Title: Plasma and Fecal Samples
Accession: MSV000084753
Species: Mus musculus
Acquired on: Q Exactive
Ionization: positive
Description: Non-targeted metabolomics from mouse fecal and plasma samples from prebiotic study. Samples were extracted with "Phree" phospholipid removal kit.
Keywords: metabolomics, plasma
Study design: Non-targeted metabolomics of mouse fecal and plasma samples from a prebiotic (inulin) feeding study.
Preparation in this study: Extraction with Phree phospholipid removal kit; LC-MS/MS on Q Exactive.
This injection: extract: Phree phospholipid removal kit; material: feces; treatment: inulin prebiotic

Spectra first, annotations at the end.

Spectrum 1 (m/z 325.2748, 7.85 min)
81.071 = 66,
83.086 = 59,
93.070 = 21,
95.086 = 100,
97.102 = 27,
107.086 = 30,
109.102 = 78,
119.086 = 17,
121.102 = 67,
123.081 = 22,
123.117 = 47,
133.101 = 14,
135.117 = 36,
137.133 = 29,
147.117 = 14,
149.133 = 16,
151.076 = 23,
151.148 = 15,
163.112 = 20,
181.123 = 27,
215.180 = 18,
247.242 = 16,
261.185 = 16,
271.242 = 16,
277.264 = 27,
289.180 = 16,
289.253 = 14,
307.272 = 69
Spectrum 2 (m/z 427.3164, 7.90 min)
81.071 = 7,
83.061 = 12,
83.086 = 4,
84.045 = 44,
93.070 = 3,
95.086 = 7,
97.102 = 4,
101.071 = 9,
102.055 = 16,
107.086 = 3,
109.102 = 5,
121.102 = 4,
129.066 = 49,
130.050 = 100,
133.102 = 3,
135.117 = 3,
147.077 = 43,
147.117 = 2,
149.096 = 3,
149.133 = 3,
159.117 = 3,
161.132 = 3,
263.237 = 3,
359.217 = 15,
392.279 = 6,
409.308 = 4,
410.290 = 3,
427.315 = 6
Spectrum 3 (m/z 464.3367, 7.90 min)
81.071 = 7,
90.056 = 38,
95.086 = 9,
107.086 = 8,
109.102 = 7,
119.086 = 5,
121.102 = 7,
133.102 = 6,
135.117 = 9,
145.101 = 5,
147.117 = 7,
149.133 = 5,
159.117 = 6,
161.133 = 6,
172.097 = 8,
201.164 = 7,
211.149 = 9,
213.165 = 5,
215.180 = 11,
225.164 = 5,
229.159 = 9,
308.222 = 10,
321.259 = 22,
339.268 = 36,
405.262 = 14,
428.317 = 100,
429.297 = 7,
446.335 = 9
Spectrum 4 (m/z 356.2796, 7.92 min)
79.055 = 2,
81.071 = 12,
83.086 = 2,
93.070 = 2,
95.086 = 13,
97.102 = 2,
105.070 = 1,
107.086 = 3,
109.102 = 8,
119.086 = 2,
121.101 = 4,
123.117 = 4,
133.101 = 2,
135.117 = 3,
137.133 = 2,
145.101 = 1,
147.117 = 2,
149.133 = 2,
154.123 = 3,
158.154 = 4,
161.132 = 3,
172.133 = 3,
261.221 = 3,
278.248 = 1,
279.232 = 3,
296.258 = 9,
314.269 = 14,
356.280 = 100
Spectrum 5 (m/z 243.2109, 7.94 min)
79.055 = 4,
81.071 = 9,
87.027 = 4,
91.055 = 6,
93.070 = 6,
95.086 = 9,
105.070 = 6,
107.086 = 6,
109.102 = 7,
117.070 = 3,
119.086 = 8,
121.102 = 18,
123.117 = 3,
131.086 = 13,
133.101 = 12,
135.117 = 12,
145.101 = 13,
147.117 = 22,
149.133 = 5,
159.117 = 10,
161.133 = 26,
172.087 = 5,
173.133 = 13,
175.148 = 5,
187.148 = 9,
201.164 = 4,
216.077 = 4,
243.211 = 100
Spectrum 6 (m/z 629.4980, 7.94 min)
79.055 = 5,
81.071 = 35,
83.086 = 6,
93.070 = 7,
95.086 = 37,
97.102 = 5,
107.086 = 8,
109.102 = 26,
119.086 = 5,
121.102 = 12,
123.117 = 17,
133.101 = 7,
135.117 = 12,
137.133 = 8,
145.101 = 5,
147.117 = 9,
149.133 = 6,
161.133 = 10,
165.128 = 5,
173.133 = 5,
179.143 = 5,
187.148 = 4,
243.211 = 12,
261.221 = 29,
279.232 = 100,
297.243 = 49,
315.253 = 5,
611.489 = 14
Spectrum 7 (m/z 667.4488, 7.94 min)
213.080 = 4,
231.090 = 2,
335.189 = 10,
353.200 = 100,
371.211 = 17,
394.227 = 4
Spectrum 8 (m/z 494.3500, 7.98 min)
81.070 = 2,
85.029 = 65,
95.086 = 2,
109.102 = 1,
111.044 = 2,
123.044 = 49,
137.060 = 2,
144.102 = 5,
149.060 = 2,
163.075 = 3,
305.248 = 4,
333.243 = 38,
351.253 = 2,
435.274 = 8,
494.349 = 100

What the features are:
1 (325.2748): Composition C20H37O3+; not identified further. Confidence 0.99.
Fragment ions: 81.071 C6H9+ | 83.086 C6H11+ | 93.070 C7H9+ | 95.086 C7H11+ | 97.102 C7H13+ | 107.086 C8H11+ | 109.102 C8H13+ | 119.086 C9H11+ | 123.081 C8H11O+ | 123.117 C9H15+ | 133.101 C10H13+ (loss of C10H24O3) | 135.117 C10H15+ (loss of C10H22O3) | 137.133 C10H17+ (loss of C10H20O3) | 147.117 C11H15+ (loss of C9H22O3) | 149.133 C11H17+ (loss of C9H20O3) | 151.076 C9H11O2+ (loss of C11H26O) | 151.148 C11H19+ (loss of C9H18O3) | 163.112 C11H15O+ (loss of C9H22O2) | 181.123 C11H17O2+ (loss of C9H20O) | 247.242 C18H31+ (loss of C2H6O3) | 271.242 C20H31+ (loss of 3 H2O) | 289.253 C20H33O+ (loss of 2 H2O)
2 (427.3164): Likely formula C23H42N2O5 ([M+H]+, ion C23H43N2O5+). Likely class: Carboxylic acids and derivatives. Confidence 0.94.
Fragment ions: 81.071 C6H9+ | 83.061 C4H7N2+ | 84.045 C4H6NO+ | 95.086 C7H11+ | 101.071 C4H9N2O+ | 102.055 C4H8NO2+ | 109.102 C8H13+ | 129.066 C5H9N2O2+ | 130.050 C5H8NO3+ | 147.077 C5H11N2O3+ | 392.279 C23H38NO4+ (loss of H2O + NH3) | 427.315 precursor
3 (464.3367): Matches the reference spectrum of Ala-DCA. Formula C27H45NO5, ion [M+H]+, structure CC(NC(=O)CCC(C)C1CCC2C3CCC4CC(O)CCC4(C)C3CC(O)C12C)C(=O)O. Could also be Ala-HDCA (CC(NC(=O)CCC(C)C1CCC2C3CC(O)C4CC(O)CCC4(C)C3CCC12C)C(=O)O).
Fragment ions: 81.071 C6H9+ | 90.056 C3H8NO2+ | 95.086 C7H11+ | 107.086 C8H11+ | 109.102 C8H13+ | 119.086 C9H11+ | 133.102 C10H13+ | 135.117 C10H15+ | 145.101 C11H13+ | 147.117 C11H15+ | 149.133 C11H17+ | 159.117 C12H15+ | 161.133 C12H17+ | 172.097 C8H14NO3+ | 201.164 C15H21+ | 211.149 C16H19+ | 213.165 C16H21+ | 215.180 C16H23+ | 225.164 C17H21+ | 229.159 C16H21O+ | 321.259 C24H33+ (loss of C3H13NO5) | 339.268 C24H35O+ (loss of C3H11NO4) | 428.317 C27H42NO3+ (loss of 2 H2O)
4 (356.2796): Composition C20H38NO4+; not identified further. Confidence 0.99.
Fragment ions: 79.055 C6H7+ | 81.071 C6H9+ | 83.086 C6H11+ | 93.070 C7H9+ | 95.086 C7H11+ | 97.102 C7H13+ | 105.070 C8H9+ | 107.086 C8H11+ | 109.102 C8H13+ | 119.086 C9H11+ | 123.117 C9H15+ | 133.101 C10H13+ | 135.117 C10H15+ | 137.133 C10H17+ | 145.101 C11H13+ | 147.117 C11H15+ | 149.133 C11H17+ | 154.123 C9H16NO+ | 158.154 C9H20NO+ (loss of C11H18O3) | 161.132 C12H17+ (loss of C8H21NO4) | 172.133 C9H18NO2+ (loss of C11H20O2) | 261.221 C18H29O+ (loss of C2H9NO3) | 278.248 C18H32NO+ (loss of C2H6O3) | 279.232 C18H31O2+ (loss of C2H7NO2) | 296.258 C18H34NO2+ (loss of C2H4O2) | 314.269 C18H36NO3+ (loss of C2H2O) | 356.280 precursor
5 (243.2109): Composition C18H27+; not identified further.
Fragment ions: 79.055 C6H7+ (loss of C12H20) | 81.071 C6H9+ (loss of C12H18) | 91.055 C7H7+ (loss of C11H20) | 93.070 C7H9+ (loss of C11H18) | 95.086 C7H11+ (loss of C11H16) | 105.070 C8H9+ (loss of C10H18) | 107.086 C8H11+ (loss of C10H16) | 109.102 C8H13+ (loss of C10H14) | 117.070 C9H9+ (loss of C9H18) | 119.086 C9H11+ (loss of C9H16) | 123.117 C9H15+ (loss of C9H12) | 131.086 C10H11+ (loss of C8H16) | 133.101 C10H13+ (loss of C8H14) | 135.117 C10H15+ (loss of C8H12) | 145.101 C11H13+ (loss of C7H14) | 147.117 C11H15+ (loss of C7H12) | 149.133 C11H17+ (loss of C7H10) | 159.117 C12H15+ (loss of C6H12) | 161.133 C12H17+ (loss of C6H10) | 173.133 C13H17+ (loss of C5H10) | 175.148 C13H19+ (loss of C5H8) | 187.148 C14H19+ (loss of C4H8) | 201.164 C15H21+ (loss of C3H6) | 243.211 precursor
6 (629.4980): Tentative composition C36H69O8+. This ion alone may not settle the call.
Fragment ions: 79.055 C6H7+ | 81.071 C6H9+ | 83.086 C6H11+ | 93.070 C7H9+ | 95.086 C7H11+ | 97.102 C7H13+ | 107.086 C8H11+ | 109.102 C8H13+ | 119.086 C9H11+ | 123.117 C9H15+ | 133.101 C10H13+ | 135.117 C10H15+ | 137.133 C10H17+ | 145.101 C11H13+ | 147.117 C11H15+ | 149.133 C11H17+ | 161.133 C12H17+ | 165.128 C11H17O+ | 173.133 C13H17+ | 179.143 C12H19O+ | 187.148 C14H19+ | 243.211 C18H27+ | 261.221 C18H29O+ | 279.232 C18H31O2+ | 297.243 C18H33O3+ | 315.253 C18H35O4+ | 611.489 C36H67O7+ (loss of H2O)
7 (667.4488): No confident match or formula.
8 (494.3500): Fragments are those of a acylcarnitine. Mass fits CAR 21:4;O2, C28H47NO6, as [M+H]+.
Fragment ions: 85.029 C4H5O2+ | 123.044 C7H7O2+ | 144.102 C7H14NO2+ | 163.075 C10H11O2+ | 305.248 C20H33O2+ (loss of C8H15NO4) | 333.243 C21H33O3+ (loss of C7H15NO3) | 435.274 C25H39O6+ (loss of C3H9N) | 494.349 precursor
